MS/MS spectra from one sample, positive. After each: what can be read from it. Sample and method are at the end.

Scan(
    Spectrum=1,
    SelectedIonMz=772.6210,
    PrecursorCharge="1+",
    peaks=[(341.3420, 483, "C22H45O2+"), (221.1385, 686, "C10H21O5+"), (184.0734, 439), (177.1128, 3904, "C8H17O4+"), (141.1646, 445, "C10H21+"), (134.0900, 609), (133.0864, 10000, "C6H13O3+"), (131.0703, 471, "C6H11O3+"), (127.1487, 469, "C9H19+"), (117.0912, 1034, "C6H13O2+"), (113.1323, 453, "C8H17+"), (111.1171, 645, "C8H15+"), (97.1011, 696, "C7H13+"), (89.0598, 2045, "C4H9O2+")]
)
Ion C40H86NO12+, likely [M+NH4]+ of C40H82O12; structure open. Likely class: Organooxygen compounds. (p = 0.96). tR 27.0 min.
Ranked candidates for C40H82O12 [M+NH4]+: CCCCCCCCCCCCCCCCCCOCCOCCOCCOCCOCCOCCOCCOCCOCCOCCOCCO: 45%; other: 55%

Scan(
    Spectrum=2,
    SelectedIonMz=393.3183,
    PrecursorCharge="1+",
    peaks=[(393.3156, 6870, "C28H41O+ precursor"), (205.1593, 1595, "C14H21O+"), (201.1643, 5112, "C15H21+"), (189.1638, 2018, "C14H21+"), (188.1517, 1300), (187.1486, 10000, "C14H19+"), (173.1329, 1230, "C13H17+"), (163.1487, 1459, "C12H19+"), (161.1329, 1437, "C12H17+"), (149.1328, 1316, "C11H17+"), (145.1015, 1847, "C11H13+"), (135.1169, 2583, "C10H15+"), (109.1013, 1532, "C8H13+"), (107.0853, 1234, "C8H11+")]
)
Composition C28H41O+; not identified further. (p = 0.98). tR 27.4 min.

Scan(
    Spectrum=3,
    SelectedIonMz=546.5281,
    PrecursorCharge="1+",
    peaks=[(236.2375, 1172, "C16H30N+"), (226.2168, 1765, "C14H28NO+"), (209.2096, 1227), (208.2065, 10000, "C14H26N+"), (196.2064, 1081, "C13H26N+")]
)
Composition C36H68NO2+; not identified further. Likely class: Sphingolipids. (p = 0.99). tR 28.6 min.

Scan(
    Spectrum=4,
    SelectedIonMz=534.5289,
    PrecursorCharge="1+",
    peaks=[(282.2795, 792, "C18H36NO+"), (278.2834, 417, "C19H36N+"), (268.2640, 568, "C17H34NO+"), (265.2734, 979), (264.2687, 4885, "C18H34N+"), (254.2480, 1841, "C16H32NO+"), (252.2664, 550), (251.2571, 615), (250.2537, 3560, "C17H32N+"), (237.2408, 1272), (236.2379, 10000, "C16H30N+"), (224.2373, 1075, "C15H30N+")]
)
ceramide; Cer 35:1;O2; C35H69NO3; [M+H-H2O]+. Sum composition; the individual chains are not resolved. tR 28.7 min.

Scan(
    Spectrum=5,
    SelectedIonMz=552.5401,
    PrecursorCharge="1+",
    peaks=[(534.5244, 471, "C35H68NO2+ (loss of H2O)"), (282.2791, 572, "C18H36NO+"), (268.2633, 526, "C17H34NO+"), (265.2720, 523), (264.2694, 3115, "C18H34N+"), (254.2486, 1758, "C16H32NO+"), (252.2677, 423, "C17H34N+"), (251.2557, 454), (250.2538, 2666, "C17H32N+"), (237.2408, 1859), (236.2378, 10000, "C16H30N+"), (224.2375, 900, "C15H30N+"), (222.2217, 775, "C15H28N+"), (208.2066, 2130, "C14H26N+")]
)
Cer 35:1;O2, C35H69NO3, [M+H]+; ceramide by its class-specific fragments. tR 28.8 min.

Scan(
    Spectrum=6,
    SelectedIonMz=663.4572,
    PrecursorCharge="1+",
    peaks=[(608.3929, 1489), (607.3907, 4470, "C38H56O4P+ (loss of C4H8)"), (553.3356, 617), (552.3312, 3567), (551.3292, 10000, "C34H48O4P+"), (496.2723, 2742), (495.2663, 9771, "C30H40O4P+"), (439.2029, 1688, "C26H32O4P+")]
)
Tris(2,4-di-tert-butylphenyl)phosphate, C42H63O4P, [M+H]+, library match (level 2). SMILES CC(C)(C)c1ccc(OP(=O)(Oc2ccc(C(C)(C)C)cc2C(C)(C)C)Oc2ccc(C(C)(C)C)cc2C(C)(C)C)c(C(C)(C)C)c1. Compound class: Organic acids and derivatives > Organic phosphoric acids and derivatives. tR 29.2 min.

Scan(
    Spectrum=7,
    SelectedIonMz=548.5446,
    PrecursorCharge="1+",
    peaks=[(264.2696, 609, "C18H34N+"), (254.2479, 1580, "C16H32NO+"), (237.2411, 1520), (236.2377, 10000, "C16H30N+"), (224.2373, 1130, "C15H30N+")]
)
Composition C36H70NO2+; not identified further. Likely class: Sphingolipids. (p = 1.00). tR 29.2 min.

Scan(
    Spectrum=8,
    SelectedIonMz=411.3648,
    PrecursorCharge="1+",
    peaks=[(411.3620, 10000, "C29H47O+ precursor"), (275.2731, 1418, "C20H35+"), (177.1634, 761, "C13H21+"), (175.1122, 551, "C12H15O+"), (163.1487, 597, "C12H19+"), (161.0959, 729, "C11H13O+"), (149.1336, 444), (135.1168, 552, "C10H15+"), (121.1011, 317, "C9H13+"), (109.1012, 419, "C8H13+"), (107.0863, 362, "C8H11+"), (97.0643, 340, "C6H9O+"), (95.0853, 591, "C7H11+")]
)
Composition C29H47O+; not identified further. Likely class: Steroids and steroid derivatives. (p = 1.00). tR 29.3 min.
Ranked candidates for C29H46O [M+H]+: Stigmasta-4,6-dien-3-one, CCC(CCC(C)C1CCC2C3C=CC4=CC(=O)CCC4(C)C3CCC12C)C(C)C: 36%; Stigmasta-3,5-dien-7-one, CCC(CCC(C)C1CCC2C3C(=O)C=C4C=CCCC4(C)C3CCC12C)C(C)C: 6%; other: 58%

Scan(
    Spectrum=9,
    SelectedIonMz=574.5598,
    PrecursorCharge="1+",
    peaks=[(254.2478, 1848, "C16H32NO+"), (237.2406, 1678), (236.2377, 10000, "C16H30N+"), (224.2379, 1169, "C15H30N+")]
)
Composition C38H72NO2+; not identified further. Likely class: Sphingolipids. (p = 0.99). tR 29.3 min.

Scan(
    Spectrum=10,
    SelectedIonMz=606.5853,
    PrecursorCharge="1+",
    peaks=[(604.4981, 812), (254.2491, 1437, "C16H32NO+"), (250.2538, 1126, "C17H32N+"), (240.2333, 1311, "C15H30NO+"), (237.2418, 1951), (236.2375, 10000, "C16H30N+"), (226.2177, 1350, "C14H28NO+"), (224.2380, 1219, "C15H30N+"), (223.2247, 1180), (222.2223, 8496, "C15H28N+"), (210.2225, 830, "C14H28N+"), (209.2099, 1237), (208.2065, 9355, "C14H26N+"), (196.2072, 793)]
)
Ion C39H76NO3+, likely [M+H]+ of C39H75NO3; structure open. Likely class: Sphingolipids. (p = 0.93). tR 30.0 min.

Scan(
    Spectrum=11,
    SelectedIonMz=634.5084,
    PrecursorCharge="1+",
    peaks=[(337.1647, 1147, "C18H25O6+"), (320.1580, 1608), (319.1543, 10000, "C18H23O5+"), (264.2689, 1083, "C18H34N+"), (250.2537, 567, "C17H32N+"), (193.0133, 627, "C9H5O5+")]
)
Ion C38H68NO6+, likely [M+NH4]+ of C38H64O6; structure open. Likely class: Benzene and substituted derivatives. (p = 0.90). tR 31.1 min.
Ranked candidates for C38H64O6 [M+NH4]+: CCCCCCCCCCOC(=O)c1ccc(C(=O)OCCCCCCCCC)cc1C(=O)OCCCCCCCCCC (in silico): 6%; CC(C)CCCCCCCOC(=O)c1ccc(C(=O)OCCCCCCCC(C)C)c(C(=O)OCCCCCCC(C)C)c1 (in silico): 4%; other: 90%

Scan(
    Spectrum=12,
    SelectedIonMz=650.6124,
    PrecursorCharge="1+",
    peaks=[(283.2825, 529), (282.2800, 1710, "C18H36NO+"), (265.2714, 3142), (264.2693, 10000, "C18H34N+"), (254.2482, 1304, "C16H32NO+"), (252.2698, 1024, "C17H34N+"), (237.2421, 1731), (236.2376, 6060, "C16H30N+"), (224.2369, 722, "C15H30N+")]
)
Lipid Cer 41:2;O3 (C41H79NO4, [M+H]+); chains and positions are not fixed. (p = 0.90). tR 31.9 min.

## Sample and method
Source given for the study: freshwater phytoplankton environmental sample
Instrument: impact
Extract: 75% methanol in water
Material: plankton net biomass from pond surface water
Setting: eutrophic fishpond
Method: C18 reversed-phase, ESI positive, Bruker Impact HD QTOF
Study: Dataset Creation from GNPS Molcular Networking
